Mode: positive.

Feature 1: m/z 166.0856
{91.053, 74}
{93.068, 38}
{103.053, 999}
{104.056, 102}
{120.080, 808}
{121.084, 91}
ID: The ion is C9H12NO2+. RT = 28 s.
Annotated peaks: 91.053 C7H7+ (C2H5NO2 lost) | 103.053 C8H7+ (CH5NO2 lost) | 120.080 C8H10N+ (CH2O2 lost)

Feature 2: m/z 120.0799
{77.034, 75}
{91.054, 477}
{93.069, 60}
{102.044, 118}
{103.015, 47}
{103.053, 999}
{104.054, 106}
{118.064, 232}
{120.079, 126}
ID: The ion is C8H10N+. RT = 29 s.
Annotated peaks: 91.054 C7H7+ (CH3N lost) | 93.069 C7H9+ (HCN lost) | 103.053 C8H7+ (NH3 lost)

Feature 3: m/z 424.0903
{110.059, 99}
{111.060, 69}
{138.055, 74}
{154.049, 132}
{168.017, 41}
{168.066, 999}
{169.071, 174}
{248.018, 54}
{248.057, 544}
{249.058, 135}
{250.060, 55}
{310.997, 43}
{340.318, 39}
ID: No confident match or formula. RT = 47 s

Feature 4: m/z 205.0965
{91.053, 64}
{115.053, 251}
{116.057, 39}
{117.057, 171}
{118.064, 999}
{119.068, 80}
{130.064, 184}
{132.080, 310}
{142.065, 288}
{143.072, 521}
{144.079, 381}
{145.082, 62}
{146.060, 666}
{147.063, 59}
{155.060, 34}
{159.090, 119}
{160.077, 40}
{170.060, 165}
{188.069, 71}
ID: Neutral formula C11H12N2O2 ([M+H]+); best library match Tryptophan, SMILES NC(Cc1c[nH]c2ccccc12)C(=O)O. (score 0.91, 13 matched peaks). RT = 51 s.
Annotated peaks: 91.053 C7H7+ | 115.053 C9H7+ (C2H6N2O2 lost) | 117.057 C8H7N+• | 118.064 C8H8N+ (piece *c1c[nH]c2ccccc12) | 130.064 C9H8N+ indolylmethyl (quinolinium) | 132.080 C9H10N+ (piece *Cc1c[nH]c2ccccc12) | 142.065 C10H8N+ (CH5NO2 lost) | 143.072 C10H9N+• | 144.079 C10H10N+ (CH3NO2 lost) | 146.060 C9H8NO+ (C2H5NO lost) | 159.090 C10H11N2+ tryptophan immonium | 170.060 C11H8NO+ (H2O + NH3 lost) | 188.069 C11H10NO2+ (NH3 lost)

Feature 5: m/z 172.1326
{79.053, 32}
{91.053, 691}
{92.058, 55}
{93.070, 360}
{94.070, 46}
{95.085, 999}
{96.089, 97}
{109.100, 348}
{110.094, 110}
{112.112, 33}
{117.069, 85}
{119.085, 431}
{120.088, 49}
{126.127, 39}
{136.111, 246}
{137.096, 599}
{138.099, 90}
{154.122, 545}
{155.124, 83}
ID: [M+H]+ of gabapentin (C9H17NO2); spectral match. NCC1(CC(=O)O)CCCCC1. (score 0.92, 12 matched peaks). RT = 61 s.
Annotated peaks: 91.053 C7H7+ (C2H11NO2 lost) | 93.070 C7H9+ (C2H9NO2 lost) | 95.085 C7H11+ (C2H7NO2 lost) | 109.100 C8H13+ (CH5NO2 lost) | 112.112 C7H14N+ (piece *C1(CN)CCCCC1) | 119.085 C9H11+ (2 H2O + NH3 lost) | 126.127 C8H16N+ (CH2O2 lost) | 136.111 C9H14N+ (2 H2O lost) | 137.096 C9H13O+ (H2O + NH3 lost) | 154.122 C9H16NO+ (H2O lost)

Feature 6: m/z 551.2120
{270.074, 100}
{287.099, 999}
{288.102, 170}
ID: The ion is C26H32N4NaO8+. Class: Carboxylic acids and derivatives. RT = 91 s.
Annotated peaks: 287.099 C13H16N2NaO4+

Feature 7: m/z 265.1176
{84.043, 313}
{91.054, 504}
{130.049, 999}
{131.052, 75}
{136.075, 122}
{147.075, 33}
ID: Phenylacetylglutamine, C13H16N2O4, [M+H]+, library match (level 2). SMILES NC(=O)CCC(NC(=O)Cc1ccccc1)C(=O)O. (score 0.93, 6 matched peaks). RT = 92 s.
Annotated peaks: 84.043 C4H6NO+ | 91.054 C7H7+ benzyl/tropylium | 130.049 C5H8NO3+ (piece *C(CCC(N)=O)C(=O)O) | 136.075 C8H10NO+ (piece *NC(=O)Cc1ccccc1) | 147.075 C5H11N2O3+ (piece *NC(CCC(N)=O)C(=O)O)

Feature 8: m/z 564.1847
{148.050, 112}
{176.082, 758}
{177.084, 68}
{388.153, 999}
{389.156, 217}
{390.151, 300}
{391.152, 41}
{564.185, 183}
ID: Ion C25H31ClN5O8+, likely [M+H]+ of C25H30ClN5O8; structure open. RT = 145 s.
Structure candidates for C25H30ClN5O8 [M+H]+, most likely first: O=C(O)C1OC(Oc2ccc(N3CCN(CCCn4nc5ccccn5c4=O)CC3)cc2Cl)C(O)C(O)C1O (in silico) (0.21) | something else (0.79)
Annotated peaks: 148.050 C7H6N3O+ | 176.082 C9H10N3O+ | 564.185 C25H31ClN5O8+ precursor

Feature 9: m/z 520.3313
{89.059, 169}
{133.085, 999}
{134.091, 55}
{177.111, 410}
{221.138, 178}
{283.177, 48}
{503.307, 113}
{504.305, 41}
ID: [M+NH4]+ of C22H46O12. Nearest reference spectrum undecaethylene glycol, OCCOCCOCCOCCOCCOCCOCCOCCOCCOCCOCCO; the fit is partial, so an isomer is as likely. RT = 191 s.
Annotated peaks: 89.059 C4H9O2+ | 133.085 C6H13O3+ | 177.111 C8H17O4+ | 221.138 C10H21O5+

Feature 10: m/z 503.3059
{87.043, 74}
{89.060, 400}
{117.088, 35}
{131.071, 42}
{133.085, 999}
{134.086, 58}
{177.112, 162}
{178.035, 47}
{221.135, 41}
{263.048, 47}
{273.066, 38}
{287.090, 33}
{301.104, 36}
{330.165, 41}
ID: undecaethylene glycol, C22H46O12, [M+H]+, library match (level 2). SMILES OCCOCCOCCOCCOCCOCCOCCOCCOCCOCCOCCO. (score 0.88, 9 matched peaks). RT = 191 s.
Annotated peaks: 87.043 C4H7O2+ | 89.060 C4H9O2+ (piece *CCOCCO) | 133.085 C6H13O3+ (piece *CCOCCOCCO) | 177.112 C8H17O4+ (piece *CCOCCOCCOCCO)

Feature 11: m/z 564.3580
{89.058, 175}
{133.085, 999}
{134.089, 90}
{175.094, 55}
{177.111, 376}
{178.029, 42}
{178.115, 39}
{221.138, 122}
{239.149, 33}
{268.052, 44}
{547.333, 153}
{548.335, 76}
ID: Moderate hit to dodecaethylene glycol, OCCOCCOCCOCCOCCOCCOCCOCCOCCOCCOCCOCCO; C24H50O13 as [M+NH4]+. The formula is firmer than the structure. RT = 197 s.
Annotated peaks: 133.085 C6H13O3+ | 177.111 C8H17O4+ | 221.138 C10H21O5+ | 547.333 C24H51O13+ (NH3 lost)

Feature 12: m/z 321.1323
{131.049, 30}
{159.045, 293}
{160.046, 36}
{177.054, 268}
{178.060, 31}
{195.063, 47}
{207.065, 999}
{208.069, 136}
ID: Neutral formula C17H20O6 ([M+H]+); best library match mycophenolic acid, SMILES COc1c(C)c2c(c(O)c1CC=C(C)CCC(=O)O)C(=O)OC2. RT = 199 s.
Annotated peaks: 131.049 C9H7O+ | 177.054 C10H9O3+ | 195.063 C10H11O4+ (piece *c1c(O)c2c(c(C)c1OC)COC2=O) | 207.065 C11H11O4+ (piece *Cc1c(O)c2c(c(C)c1OC)COC2=O)

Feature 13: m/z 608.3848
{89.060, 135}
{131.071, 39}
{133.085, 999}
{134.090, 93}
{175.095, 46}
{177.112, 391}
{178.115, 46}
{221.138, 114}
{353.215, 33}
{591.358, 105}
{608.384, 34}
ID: [M+NH4]+ of C26H54O14. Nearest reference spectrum HO-PEG13-OH, OCCOCCOCCOCCOCCOCCOCCOCCOCCOCCOCCOCCOCCO; the fit is partial, so an isomer is as likely. RT = 204 s.
Annotated peaks: 89.060 C4H9O2+ | 133.085 C6H13O3+ | 177.112 C8H17O4+ | 221.138 C10H21O5+ | 608.384 C26H58NO14+ precursor

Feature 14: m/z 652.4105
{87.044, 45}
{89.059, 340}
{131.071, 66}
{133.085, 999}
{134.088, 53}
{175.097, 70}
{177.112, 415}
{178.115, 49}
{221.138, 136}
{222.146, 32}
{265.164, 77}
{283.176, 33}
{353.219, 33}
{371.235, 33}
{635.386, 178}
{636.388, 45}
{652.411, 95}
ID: Tentative: HO-PEG14-OH (C28H58O15, [M+NH4]+), OCCOCCOCCOCCOCCOCCOCCOCCOCCOCCOCCOCCOCCOCCO, or a close isomer. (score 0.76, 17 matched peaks). RT = 208 s.
Annotated peaks: 87.044 C4H7O2+ | 89.059 C4H9O2+ | 133.085 C6H13O3+ | 175.097 C8H15O4+ | 177.112 C8H17O4+ | 221.138 C10H21O5+ | 635.386 C28H59O15+ (NH3 lost) | 652.411 C28H62NO15+ precursor

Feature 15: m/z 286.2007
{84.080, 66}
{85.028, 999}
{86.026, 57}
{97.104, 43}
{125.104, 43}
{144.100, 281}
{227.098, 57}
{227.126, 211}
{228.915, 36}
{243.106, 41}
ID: acylcarnitine; CAR 8:1; C15H27NO4; [M+H]+. RT = 218 s.
Annotated peaks: 84.080 C5H10N+ | 85.028 C4H5O2+ | 227.126 C12H19O4+ (C3H9N lost)

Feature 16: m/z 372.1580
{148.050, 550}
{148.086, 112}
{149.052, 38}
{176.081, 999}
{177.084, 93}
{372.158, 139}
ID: C19H22ClN5O, seen as [M+H]+. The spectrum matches Trazodone, O=c1n(CCCN2CCN(c3cccc(Cl)c3)CC2)nc2ccccn12 (MSI level 2). Isomers are not excluded. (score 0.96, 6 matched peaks). RT = 226 s.
Annotated peaks: 148.050 C7H6N3O+ (piece *Cn1nc2ccccn2c1=O) | 148.086 C8H10N3+ | 176.081 C9H10N3O+ (piece *CCCn1nc2ccccn2c1=O) | 372.158 C19H23ClN5O+ precursor

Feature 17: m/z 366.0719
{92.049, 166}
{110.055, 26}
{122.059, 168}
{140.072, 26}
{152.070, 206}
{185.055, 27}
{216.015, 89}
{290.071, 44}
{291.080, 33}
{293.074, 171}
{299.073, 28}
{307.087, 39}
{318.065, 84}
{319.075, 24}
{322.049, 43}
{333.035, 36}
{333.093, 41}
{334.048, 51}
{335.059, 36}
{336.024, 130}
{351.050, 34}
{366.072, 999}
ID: The ion is C16H14F2N3O3S+. RT = 227 s.
Annotated peaks: 92.049 C6H6N+ | 122.059 C7H8NO+ | 290.071 C14H10F2N3O2+ (C2H4OS lost) | 293.074 C14H14FN2O2S+ (C2FNO lost) | 307.087 C15H13F2N2O3+ (CHNS lost) | 318.065 C15H10F2N3O3+ (CH4S lost) | 333.035 C15H9F2N3O2S+• | 336.024 C14H8F2N3O3S+ (C2H6 lost) | 366.072 C16H14F2N3O3S+ precursor

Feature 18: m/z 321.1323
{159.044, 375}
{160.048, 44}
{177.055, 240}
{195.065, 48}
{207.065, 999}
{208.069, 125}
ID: [M+H]+ of mycophenolic acid (C17H20O6); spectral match. COc1c(C)c2c(c(O)c1CC=C(C)CCC(=O)O)C(=O)OC2. RT = 229 s.
Annotated peaks: 159.044 C10H7O2+ | 177.055 C10H9O3+ | 195.065 C10H11O4+ (piece *c1c(O)c2c(c(C)c1OC)COC2=O) | 207.065 C11H11O4+ (piece *Cc1c(O)c2c(c(C)c1OC)COC2=O)

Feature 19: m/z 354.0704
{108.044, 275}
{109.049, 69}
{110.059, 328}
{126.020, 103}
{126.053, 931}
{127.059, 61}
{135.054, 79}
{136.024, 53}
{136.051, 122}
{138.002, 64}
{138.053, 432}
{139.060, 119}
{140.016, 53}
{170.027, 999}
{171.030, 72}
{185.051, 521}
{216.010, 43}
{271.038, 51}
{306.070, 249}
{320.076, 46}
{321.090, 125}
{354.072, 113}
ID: Level 3: C15H13F2N3O3S | [M+H]+ | 4'-O-Demethyl pantoprazole sulfide or isomer | COc1c(CSc2nc3ccc(OC(F)F)cc3[nH]2)[nH]ccc1=O. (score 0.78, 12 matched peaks). RT = 233 s.
Annotated peaks: 108.044 C6H6NO+ | 110.059 C6H8NO+ | 126.053 C6H8NO2+ | 321.090 C15H13F2N3O3+• | 354.072 C15H14F2N3O3S+ precursor

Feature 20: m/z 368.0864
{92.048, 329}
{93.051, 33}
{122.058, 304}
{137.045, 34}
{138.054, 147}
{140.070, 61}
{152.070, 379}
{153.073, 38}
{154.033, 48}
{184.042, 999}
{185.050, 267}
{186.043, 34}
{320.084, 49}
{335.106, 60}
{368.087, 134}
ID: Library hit: Pantoprazole sulfide; C16H15F2N3O3S; [M+H]+; COc1ccnc(CSc2nc3cc(OC(F)F)ccc3[nH]2)c1OC. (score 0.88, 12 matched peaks). RT = 239 s.
Annotated peaks: 92.048 C6H6N+ | 138.054 C7H8NO2+ (piece *c1nccc(OC)c1OC) | 154.033 C4H9FNO2S+ | 320.084 C15H12F2N3O3+ (CH4S lost) | 368.087 C16H16F2N3O3S+ precursor

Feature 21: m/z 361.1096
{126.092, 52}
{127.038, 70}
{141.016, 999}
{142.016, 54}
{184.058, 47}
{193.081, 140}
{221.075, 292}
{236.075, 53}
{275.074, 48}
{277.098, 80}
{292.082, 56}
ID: No confident match or formula. RT = 240 s

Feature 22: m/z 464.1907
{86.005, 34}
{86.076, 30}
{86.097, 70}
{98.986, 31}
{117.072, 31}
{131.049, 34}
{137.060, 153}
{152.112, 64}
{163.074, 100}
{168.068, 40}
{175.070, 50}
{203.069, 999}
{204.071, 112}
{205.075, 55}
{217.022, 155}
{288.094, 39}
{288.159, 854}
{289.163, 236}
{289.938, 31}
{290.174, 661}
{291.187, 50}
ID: Ion C23H30NO9+, likely [M+H]+ of C23H29NO9; structure open. RT = 240 s.
Structure candidates for C23H29NO9 [M+H]+, most likely first: COc1cc(C=CC=CC(=O)N2CCCCC2)ccc1OC1OC(C(=O)O)C(O)C(O)C1O (in silico) (0.20) | something else (0.80)
Annotated peaks: 86.097 C5H12N+ | 137.060 C8H9O2+ | 163.074 C10H11O2+ | 203.069 C12H11O3+ | 217.022 C7H7NO7+• | 288.159 C17H22NO3+ | 290.174 C17H24NO3+

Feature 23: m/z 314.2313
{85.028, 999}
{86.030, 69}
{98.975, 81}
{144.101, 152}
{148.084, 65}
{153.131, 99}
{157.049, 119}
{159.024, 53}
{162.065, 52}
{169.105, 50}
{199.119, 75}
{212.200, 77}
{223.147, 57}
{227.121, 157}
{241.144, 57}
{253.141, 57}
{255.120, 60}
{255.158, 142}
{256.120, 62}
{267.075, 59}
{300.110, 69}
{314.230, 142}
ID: Fragments are those of a acylcarnitine. Mass fits CAR 10:1, C17H31NO4, as [M+H]+. RT = 273 s.
Annotated peaks: 85.028 C4H5O2+ | 144.101 C7H14NO2+ | 157.049 C7H9O4+ | 212.200 C13H26NO+ | 255.158 C14H23O4+ (C3H9N lost) | 314.230 C17H32NO4+ precursor

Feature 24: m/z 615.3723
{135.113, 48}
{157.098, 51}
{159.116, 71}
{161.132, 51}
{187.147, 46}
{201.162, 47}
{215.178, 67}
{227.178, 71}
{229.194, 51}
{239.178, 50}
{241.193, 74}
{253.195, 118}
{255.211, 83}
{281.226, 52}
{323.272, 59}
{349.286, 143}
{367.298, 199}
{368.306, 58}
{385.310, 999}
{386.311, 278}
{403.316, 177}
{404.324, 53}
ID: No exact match. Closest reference: Cholic acid glucuronide, CC(CCC(=O)O)C1CCC2C3C(O)CC4CC(OC5OC(C(=O)O)C(O)C(O)C5O)CCC4(C)C3CC(O)C12C ([M+H]+ 585.3269), shifted by +30.0470 (+C2H6). 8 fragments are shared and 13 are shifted. Ion C32H55O11+, neutral C32H54O11. The scaffold is a hypothesis. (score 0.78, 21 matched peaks). RT = 284 s.
Annotated peaks: 159.116 C12H15+ | 161.132 C12H17+ | 187.147 C14H19+ | 201.162 C15H21+ | 215.178 C16H23+ | 227.178 C17H23+ | 229.194 C17H25+ | 239.178 C18H23+ | 241.193 C18H25+ | 255.211 C19H27+ | 385.310 C26H41O2+ | 403.316 C26H43O3+

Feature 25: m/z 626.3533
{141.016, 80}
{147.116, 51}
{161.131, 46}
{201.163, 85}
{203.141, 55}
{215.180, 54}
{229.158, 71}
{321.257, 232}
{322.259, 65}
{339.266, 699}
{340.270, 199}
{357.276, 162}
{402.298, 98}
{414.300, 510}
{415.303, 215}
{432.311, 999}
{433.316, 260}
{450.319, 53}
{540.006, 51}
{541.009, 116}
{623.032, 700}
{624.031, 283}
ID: Ion C32H52NO11+, likely [M+H]+ of C32H51NO11; structure open. RT = 291 s.
Structure candidates for C32H51NO11 [M+H]+, most likely first: Glycochenodeoxycholic acid 3-glucuronide, CC(CCC(=O)NCC(=O)O)C1CCC2C3C(O)CC4CC(OC5OC(C(=O)O)C(O)C(O)C5O)CCC4(C)C3CCC12C (0.23) | CC(CCC(=O)NCC(=O)O)C1CCC2C3CCC4CC(OC5OC(C(=O)O)C(O)C(O)C5O)CCC4(C)C3CC(O)C12C (in silico) (0.08) | something else (0.69)
Annotated peaks: 141.016 C6H5O4+ | 147.116 C11H15+ | 161.131 C12H17+ | 201.163 C15H21+ | 203.141 C14H19O+ | 215.180 C16H23+ | 229.158 C16H21O+ | 321.257 C24H33+ | 339.266 C24H35O+ | 357.276 C24H37O2+ | 402.298 C25H40NO3+ | 414.300 C26H40NO3+ | 432.311 C26H42NO4+ | 450.319 C26H44NO5+

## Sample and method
Organism or sample type: Homo sapiens
Acquired on: maXis
Sample metadata: material: plasma
Dataset: S aureus infection biomarkers
